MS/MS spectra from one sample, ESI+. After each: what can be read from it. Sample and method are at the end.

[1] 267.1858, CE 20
[mass_to_charge: 107.0626 h: 11 | mass_to_charge: 118.0627 h: 6 | mass_to_charge: 130.0737 h: 8 | mass_to_charge: 139.0536 h: 8 assignment: C11H7+ | mass_to_charge: 156.0817 h: 7 assignment: C11H10N+ | mass_to_charge: 166.0657 h: 41 assignment: C12H8N+ | mass_to_charge: 167.0750 h: 40 | mass_to_charge: 170.0956 h: 7 assignment: C12H12N+ (loss of C6H11N) | mass_to_charge: 182.0852 h: 15 | mass_to_charge: 183.0913 h: 55 assignment: C12H11N2+ (loss of C6H12) | mass_to_charge: 184.1007 h: 100 assignment: C12H12N2+• | mass_to_charge: 185.1042 h: 15 | mass_to_charge: 197.1081 h: 6 assignment: C13H13N2+ (loss of C5H10) | mass_to_charge: 210.1181 h: 11 | mass_to_charge: 211.1265 h: 20 | mass_to_charge: 212.1262 h: 5 | mass_to_charge: 212.1380 h: 10 | mass_to_charge: 267.1837 h: 5 assignment: C18H23N2+ precursor]
Assignment: Ion C18H23N2+, likely [M+H]+ of C18H22N2; structure open. Confidence 0.91. Observed at 0.8 min.
Ranked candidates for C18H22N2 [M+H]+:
  4-N-hex-5-en-2-yl-1-N-phenylbenzene-1,4-diamine, C=CCCC(C)Nc1ccc(Nc2ccccc2)cc1: 0.21
  1-N-cyclohexyl-4-N-phenylbenzene-1,4-diamine, c1ccc(Nc2ccc(NC3CCCCC3)cc2)cc1: 0.07
  other: 0.72

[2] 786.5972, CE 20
[mass_to_charge: 184.0737 h: 100 assignment: C5H15NO4P+ | mass_to_charge: 185.0771 h: 6 | mass_to_charge: 786.5979 h: 24 assignment: C44H85NO8P+ precursor]
Assignment: The ion is C44H85NO8P+. Confidence 1.00. Observed at 4.6 min.

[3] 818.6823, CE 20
[mass_to_charge: 121.0974 h: 5 | mass_to_charge: 123.1172 h: 2 assignment: C9H15+ | mass_to_charge: 127.0407 h: 6 | mass_to_charge: 135.1172 h: 4 assignment: C10H15+ | mass_to_charge: 137.1317 h: 2 assignment: C10H17+ | mass_to_charge: 147.1150 h: 4 | mass_to_charge: 161.1353 h: 4 | mass_to_charge: 175.1496 h: 2 | mass_to_charge: 189.1514 h: 7 | mass_to_charge: 203.1783 h: 2 assignment: C15H23+ | mass_to_charge: 239.2346 h: 2 | mass_to_charge: 257.2224 h: 3 | mass_to_charge: 257.2339 h: 2 | mass_to_charge: 383.2758 h: 2 | mass_to_charge: 383.3653 h: 100 assignment: C28H47+ | mass_to_charge: 384.3705 h: 25 | mass_to_charge: 401.2802 h: 3 | mass_to_charge: 401.2974 h: 3]
Assignment: C50H88O7, [M+NH4]+: Glucopyranoside, (3beta,24R)-ergost-5-en-3-yl, 6-hexadecanoate or an isomer (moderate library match). CCCCCCCCCCCCCCCC(=O)OCC1OC(OC2CCC3(C)C(=CCC4C3CCC3(C)C(C(C)CCC(C)C(C)C)CCC43)C2)C(O)C(O)C1O Chain, branch and double-bond positions are not determined. Observed at 6.0 min.

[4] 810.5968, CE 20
[mass_to_charge: 166.0613 h: 2 | mass_to_charge: 184.0722 h: 100 assignment: C5H15NO4P+ | mass_to_charge: 185.0754 h: 3]
Assignment: Lipid: PC 38:4 (C46H84NO8P, [M+H]+). Observed at 4.4 min.

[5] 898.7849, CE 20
[mass_to_charge: 109.1016 h: 4 | mass_to_charge: 263.2440 h: 3 | mass_to_charge: 265.2466 h: 5 | mass_to_charge: 337.2784 h: 3 | mass_to_charge: 339.2901 h: 4 | mass_to_charge: 599.5023 h: 57 assignment: C39H67O4+ | mass_to_charge: 600.5040 h: 15 | mass_to_charge: 600.5291 h: 6 | mass_to_charge: 601.5156 h: 100 assignment: C39H69O4+ | mass_to_charge: 601.5756 h: 3 | mass_to_charge: 602.5174 h: 42 | mass_to_charge: 603.5267 h: 12 | mass_to_charge: 604.5172 h: 5 | mass_to_charge: 881.7549 h: 12 assignment: C57H101O6+ (loss of NH3) | mass_to_charge: 882.7341 h: 4 | mass_to_charge: 882.7778 h: 5 | mass_to_charge: 883.7654 h: 4 | mass_to_charge: 898.7884 h: 24 assignment: C57H104NO6+ precursor]
Assignment: The ion is C57H104NO6+. Likely class: Glycerolipids. Confidence 1.00. Observed at 8.3 min.

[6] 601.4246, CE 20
[mass_to_charge: 107.0850 h: 27 assignment: C8H11+ | mass_to_charge: 119.0854 h: 29 assignment: C9H11+ | mass_to_charge: 121.1002 h: 27 | mass_to_charge: 131.0834 h: 19 | mass_to_charge: 133.1004 h: 34 assignment: C10H13+ | mass_to_charge: 145.1015 h: 41 assignment: C11H13+ | mass_to_charge: 147.1168 h: 19 assignment: C11H15+ | mass_to_charge: 157.1019 h: 32 assignment: C12H13+ | mass_to_charge: 159.1167 h: 36 assignment: C12H15+ | mass_to_charge: 165.0913 h: 43 assignment: C10H13O2+ | mass_to_charge: 171.1160 h: 30 assignment: C13H15+ | mass_to_charge: 183.1162 h: 17 assignment: C14H15+ | mass_to_charge: 197.1337 h: 18 assignment: C15H17+ | mass_to_charge: 203.1437 h: 19 assignment: C14H19O+ | mass_to_charge: 211.1486 h: 17 assignment: C16H19+ | mass_to_charge: 221.1356 h: 16 | mass_to_charge: 221.1538 h: 100 assignment: C14H21O2+ | mass_to_charge: 601.4245 h: 28 assignment: C40H57O4+ precursor]
Assignment: The ion is C40H57O4+. Confidence 1.00. Observed at 2.7 min.

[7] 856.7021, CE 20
[mass_to_charge: 135.1171 h: 6 assignment: C10H15+ | mass_to_charge: 147.1155 h: 6 | mass_to_charge: 149.1325 h: 4 assignment: C11H17+ | mass_to_charge: 161.1269 h: 3 | mass_to_charge: 161.1331 h: 5 assignment: C12H17+ | mass_to_charge: 175.1481 h: 5 assignment: C13H19+ | mass_to_charge: 184.0719 h: 4 | mass_to_charge: 189.1640 h: 3 assignment: C14H21+ | mass_to_charge: 201.1599 h: 3 | mass_to_charge: 203.1784 h: 5 assignment: C15H23+ | mass_to_charge: 229.1937 h: 2 assignment: C17H25+ | mass_to_charge: 243.2121 h: 3 assignment: C18H27+ | mass_to_charge: 257.2236 h: 3 | mass_to_charge: 389.2633 h: 3 | mass_to_charge: 397.3806 h: 100 assignment: C29H49+ | mass_to_charge: 398.3841 h: 30 | mass_to_charge: 399.3885 h: 4 | mass_to_charge: 407.2803 h: 3]
Assignment: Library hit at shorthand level: *OCC1OC(OC2CCC3(C)C(=CCC4C3CCC3(C)C(C(C)CCC(CC)C(C)C)CCC43)C2)C(O)C(O)C1O with * = one 18:2 acyl chain | C53H90O7 | [M+NH4]+. Observed at 5.9 min.

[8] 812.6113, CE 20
[mass_to_charge: 184.0738 h: 100 assignment: C5H15NO4P+ | mass_to_charge: 185.0768 h: 6 | mass_to_charge: 812.6116 h: 22 assignment: C46H87NO8P+ precursor]
Assignment: Ion C46H87NO8P+, likely [M+H]+ of C46H86NO8P; structure open. Likely class: Glycerophospholipids. Confidence 0.99. Observed at 4.7 min.

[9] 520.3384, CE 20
[mass_to_charge: 104.1104 h: 62 | mass_to_charge: 105.1097 h: 7 | mass_to_charge: 125.0022 h: 10 | mass_to_charge: 129.1098 h: 4 | mass_to_charge: 184.0731 h: 100 assignment: C5H15NO4P+ | mass_to_charge: 185.0759 h: 4 | mass_to_charge: 185.0840 h: 3 | mass_to_charge: 240.1969 h: 2 | mass_to_charge: 258.1123 h: 2 | mass_to_charge: 258.2522 h: 2 | mass_to_charge: 317.1090 h: 3 | mass_to_charge: 390.0956 h: 3 | mass_to_charge: 461.1941 h: 2 | mass_to_charge: 500.7505 h: 7 | mass_to_charge: 502.3329 h: 14 | mass_to_charge: 503.3266 h: 6 | mass_to_charge: 503.3553 h: 3 | mass_to_charge: 520.3448 h: 7 assignment: C26H51NO7P+ precursor]
Assignment: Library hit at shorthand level: LPC 18:2 | C26H50NO7P | [M+H]+. Double-bond position and branching are not determined. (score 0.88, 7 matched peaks). Observed at 1.7 min.

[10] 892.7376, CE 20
[mass_to_charge: 107.0852 h: 4 | mass_to_charge: 121.1022 h: 7 | mass_to_charge: 135.1165 h: 6 assignment: C10H15+ | mass_to_charge: 147.1184 h: 5 | mass_to_charge: 161.1315 h: 4 | mass_to_charge: 261.2193 h: 12 | mass_to_charge: 263.2356 h: 5 assignment: C18H31O+ | mass_to_charge: 317.2378 h: 4 | mass_to_charge: 595.4727 h: 44 assignment: C39H63O4+ | mass_to_charge: 596.4734 h: 19 | mass_to_charge: 597.4864 h: 100 assignment: C39H65O4+ | mass_to_charge: 598.4739 h: 19 | mass_to_charge: 598.4993 h: 26 assignment: C39H66O4+• | mass_to_charge: 599.4993 h: 9 | mass_to_charge: 875.7113 h: 19 assignment: C57H95O6+ (loss of NH3) | mass_to_charge: 876.7112 h: 11 assignment: C56H94NO6+ (loss of CH4) | mass_to_charge: 877.7089 h: 3 | mass_to_charge: 892.7402 h: 37 assignment: C57H98NO6+ precursor]
Assignment: Level 3: TG 54:8 | C57H94O6 | [M+NH4]+. Only the total of carbons and double bonds is known. Observed at 7.4 min.

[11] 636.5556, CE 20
[mass_to_charge: 107.0870 h: 5 | mass_to_charge: 109.1022 h: 10 assignment: C8H13+ | mass_to_charge: 119.0848 h: 3 | mass_to_charge: 121.1041 h: 6 | mass_to_charge: 123.1180 h: 3 | mass_to_charge: 135.1193 h: 4 | mass_to_charge: 263.2424 h: 6 | mass_to_charge: 265.2569 h: 5 | mass_to_charge: 337.2729 h: 100 assignment: C21H37O3+ | mass_to_charge: 338.2791 h: 15 | mass_to_charge: 338.2932 h: 7 | mass_to_charge: 339.2899 h: 97 assignment: C21H39O3+ | mass_to_charge: 340.2944 h: 21 | mass_to_charge: 601.5215 h: 59 assignment: C39H69O4+ (loss of H2O + NH3) | mass_to_charge: 602.4907 h: 6 | mass_to_charge: 602.5182 h: 16 assignment: C38H68NO4+ (loss of CH6O) | mass_to_charge: 603.5188 h: 7 | mass_to_charge: 619.5206 h: 4]
Assignment: Head-group and chain ions give diacylglycerol: DG 18:1_18:2, C39H70O5, [M+NH4]+. Double-bond positions are not determined. Observed at 5.1 min.

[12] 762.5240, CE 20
[mass_to_charge: 109.1007 h: 3 | mass_to_charge: 121.1028 h: 2 | mass_to_charge: 135.1178 h: 2 | mass_to_charge: 239.2360 h: 2 | mass_to_charge: 313.2747 h: 3 | mass_to_charge: 573.4852 h: 100 assignment: C37H65O4+ | mass_to_charge: 574.4882 h: 42 | mass_to_charge: 575.4912 h: 8]
Assignment: Fragments are those of a phosphatidylglycerol (or its isomer BMP). Mass fits PG 34:3, C40H73O10P, as [M+NH4]+. Only the total of carbons and double bonds is known. Observed at 3.6 min.

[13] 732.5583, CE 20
[mass_to_charge: 262.2429 h: 11 | mass_to_charge: 262.2545 h: 20 assignment: C18H32N+ | mass_to_charge: 263.2284 h: 4 | mass_to_charge: 263.2456 h: 9 | mass_to_charge: 263.2589 h: 5 | mass_to_charge: 280.2570 h: 17 | mass_to_charge: 280.2732 h: 21 | mass_to_charge: 298.2600 h: 6 | mass_to_charge: 534.4866 h: 16 assignment: C34H64NO3+ | mass_to_charge: 535.4877 h: 5 | mass_to_charge: 535.5085 h: 4 assignment: C35H67O3+ | mass_to_charge: 552.4637 h: 13 assignment: C33H62NO5+ | mass_to_charge: 552.5016 h: 100 assignment: C34H66NO4+ | mass_to_charge: 553.5011 h: 45 assignment: C38H65O2+ | mass_to_charge: 554.4674 h: 13 assignment: C37H62O3+• | mass_to_charge: 554.5217 h: 4 | mass_to_charge: 570.5085 h: 87 assignment: C34H68NO5+ | mass_to_charge: 571.5052 h: 35 assignment: C38H67O3+]
Assignment: Ion C40H78NO10+, likely [M+H]+ of C40H77NO10; structure open. Likely class: Sphingolipids. Confidence 0.92. Observed at 3.7 min.

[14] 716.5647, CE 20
[mass_to_charge: 121.1022 h: 4 | mass_to_charge: 135.1156 h: 3 | mass_to_charge: 247.2420 h: 2 | mass_to_charge: 264.2697 h: 9 assignment: C18H34N+ | mass_to_charge: 272.2584 h: 7 assignment: C16H34NO2+ | mass_to_charge: 282.2787 h: 15 assignment: C18H36NO+ | mass_to_charge: 283.2811 h: 4 | mass_to_charge: 518.4924 h: 2 | mass_to_charge: 536.5020 h: 100 assignment: C34H66NO3+ | mass_to_charge: 537.5045 h: 41 | mass_to_charge: 538.5086 h: 5 | mass_to_charge: 554.5096 h: 55 | mass_to_charge: 555.5094 h: 20 | mass_to_charge: 555.5438 h: 4 | mass_to_charge: 556.5245 h: 4 | mass_to_charge: 573.4875 h: 3 | mass_to_charge: 574.4865 h: 3]
Assignment: Ion C40H78NO9+, likely [M+H]+ of C40H77NO9; structure open. Confidence 0.99. Observed at 3.9 min.

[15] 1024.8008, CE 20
[mass_to_charge: 237.2171 h: 3 | mass_to_charge: 237.2316 h: 3 | mass_to_charge: 239.2381 h: 41 assignment: C16H31O+ | mass_to_charge: 240.2402 h: 6 | mass_to_charge: 263.2417 h: 4 | mass_to_charge: 313.2737 h: 19 assignment: C19H37O3+ | mass_to_charge: 323.2587 h: 4 assignment: C20H35O3+ | mass_to_charge: 337.2721 h: 17 assignment: C21H37O3+ | mass_to_charge: 338.2772 h: 4 | mass_to_charge: 397.2557 h: 13 | mass_to_charge: 415.2672 h: 100 assignment: C22H39O7+ | mass_to_charge: 416.2532 h: 7 | mass_to_charge: 416.2717 h: 16 | mass_to_charge: 417.2734 h: 3 | mass_to_charge: 575.5081 h: 19 | mass_to_charge: 576.5043 h: 7 | mass_to_charge: 593.4895 h: 4 | mass_to_charge: 1024.7998 h: 31 assignment: C59H110NO12+ precursor]
Assignment: Ion C59H110NO12+, likely [M+NH4]+ of C59H106O12; structure open. Likely class: Organooxygen compounds. Confidence 0.95. Observed at 6.4 min.
Ranked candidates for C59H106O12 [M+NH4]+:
  CCCCCC=CCC=CCCCCCCCC(=O)OCC(COC1OC(C(=O)O)C(O)C(O)C1OC(=O)CCCCCCCCCCCCCCC)OC(=O)CCCCCCCCCCCCCCC: 0.50
  CCCCCC=CCC=CCCCCCCCC(=O)OC(COC(=O)CCCCCCCCCCCCCCC)COC1OC(C(=O)O)C(O)C(O)C1OC(=O)CCCCCCCCCCCCCCC (in silico): 0.03
  other: 0.47

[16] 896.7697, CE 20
[mass_to_charge: 109.1010 h: 4 assignment: C8H13+ | mass_to_charge: 121.1032 h: 2 | mass_to_charge: 133.1019 h: 2 | mass_to_charge: 135.1181 h: 3 | mass_to_charge: 261.2105 h: 3 | mass_to_charge: 261.2203 h: 2 | mass_to_charge: 263.2390 h: 8 | mass_to_charge: 337.2735 h: 5 assignment: C21H37O3+ | mass_to_charge: 597.4882 h: 15 assignment: C39H65O4+ | mass_to_charge: 598.4944 h: 6 | mass_to_charge: 599.5010 h: 100 assignment: C39H67O4+ | mass_to_charge: 600.5051 h: 47 | mass_to_charge: 601.5157 h: 24 assignment: C39H69O4+ | mass_to_charge: 602.5224 h: 9 | mass_to_charge: 879.7424 h: 17 assignment: C57H99O6+ (loss of NH3) | mass_to_charge: 880.7446 h: 11 assignment: C56H98NO6+ (loss of CH4) | mass_to_charge: 881.7632 h: 3 | mass_to_charge: 896.7698 h: 30 assignment: C57H102NO6+ precursor]
Assignment: Lipid: TG 54:6 (C57H98O6, [M+NH4]+). Sum composition; the individual chains are not resolved. Observed at 8.0 min.

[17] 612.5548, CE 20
[mass_to_charge: 107.0817 h: 4 | mass_to_charge: 109.1047 h: 8 | mass_to_charge: 121.0981 h: 6 | mass_to_charge: 127.1026 h: 5 | mass_to_charge: 135.1176 h: 5 assignment: C10H15+ | mass_to_charge: 191.1833 h: 4 | mass_to_charge: 313.2745 h: 100 assignment: C19H37O3+ | mass_to_charge: 314.2674 h: 14 assignment: C18H36NO3+ | mass_to_charge: 314.2828 h: 8 assignment: C22H36N+ | mass_to_charge: 339.2903 h: 97 assignment: C21H39O3+ | mass_to_charge: 340.2990 h: 17 | mass_to_charge: 341.3108 h: 3 | mass_to_charge: 534.3957 h: 5 | mass_to_charge: 577.5240 h: 64 | mass_to_charge: 578.4913 h: 5 | mass_to_charge: 578.5242 h: 27 | mass_to_charge: 579.5167 h: 5 | mass_to_charge: 579.5429 h: 4]
Assignment: Lipid: DG 16:0_18:1 (C37H70O5, [M+NH4]+). Double-bond positions are not determined. Observed at 5.4 min.

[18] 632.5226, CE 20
[mass_to_charge: 107.0891 h: 9 | mass_to_charge: 109.1009 h: 14 assignment: C8H13+ | mass_to_charge: 121.1002 h: 9 | mass_to_charge: 123.1176 h: 10 assignment: C9H15+ | mass_to_charge: 135.1177 h: 10 assignment: C10H15+ | mass_to_charge: 147.1159 h: 11 assignment: C11H15+ | mass_to_charge: 161.1328 h: 10 assignment: C12H17+ | mass_to_charge: 261.2256 h: 14 | mass_to_charge: 335.2595 h: 82 assignment: C21H35O3+ | mass_to_charge: 336.2602 h: 21 | mass_to_charge: 337.2340 h: 14 | mass_to_charge: 337.2738 h: 100 assignment: C21H37O3+ | mass_to_charge: 338.2740 h: 31 | mass_to_charge: 597.4871 h: 27 assignment: C39H65O4+ (loss of H2O + NH3) | mass_to_charge: 598.4774 h: 6 | mass_to_charge: 598.5070 h: 16 | mass_to_charge: 615.5000 h: 14 assignment: C39H67O5+ (loss of NH3) | mass_to_charge: 616.4995 h: 6]
Assignment: DG 18:2_18:3, C39H66O5, [M+NH4]+; diacylglycerol by its class-specific fragments. Chain lengths come from the fragments; sn-positions and double-bond positions are open. Observed at 4.5 min.

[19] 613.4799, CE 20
[mass_to_charge: 107.0857 h: 8 assignment: C8H11+ | mass_to_charge: 109.1017 h: 13 assignment: C8H13+ | mass_to_charge: 121.1019 h: 13 | mass_to_charge: 131.0866 h: 9 | mass_to_charge: 133.1017 h: 10 assignment: C10H13+ | mass_to_charge: 135.1171 h: 10 assignment: C10H15+ | mass_to_charge: 145.1016 h: 8 assignment: C11H13+ | mass_to_charge: 147.1171 h: 10 assignment: C11H15+ | mass_to_charge: 149.1328 h: 8 assignment: C11H17+ | mass_to_charge: 159.1176 h: 9 assignment: C12H15+ | mass_to_charge: 161.1325 h: 11 assignment: C12H17+ | mass_to_charge: 173.1327 h: 10 assignment: C13H17+ | mass_to_charge: 259.2067 h: 9 assignment: C18H27O+ | mass_to_charge: 261.2201 h: 12 assignment: C18H29O+ | mass_to_charge: 335.2565 h: 26 assignment: C21H35O3+ | mass_to_charge: 337.2753 h: 8 assignment: C21H37O3+ | mass_to_charge: 595.4722 h: 13 assignment: C39H63O4+ (loss of H2O) | mass_to_charge: 613.4799 h: 100 assignment: C39H65O5+ precursor]
Assignment: The ion is C39H65O5+. Confidence 1.00. Observed at 3.8 min.

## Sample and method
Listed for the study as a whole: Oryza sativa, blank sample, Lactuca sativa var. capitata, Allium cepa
Instrument: Waters Xevo G2 Q-Tof
This injection: growth med: soil (Bonsol II, promix and vermiculite); tissue: leaf, stem; cultivar: Steady classic; organism: Lactuca sativa var. capitata
Title: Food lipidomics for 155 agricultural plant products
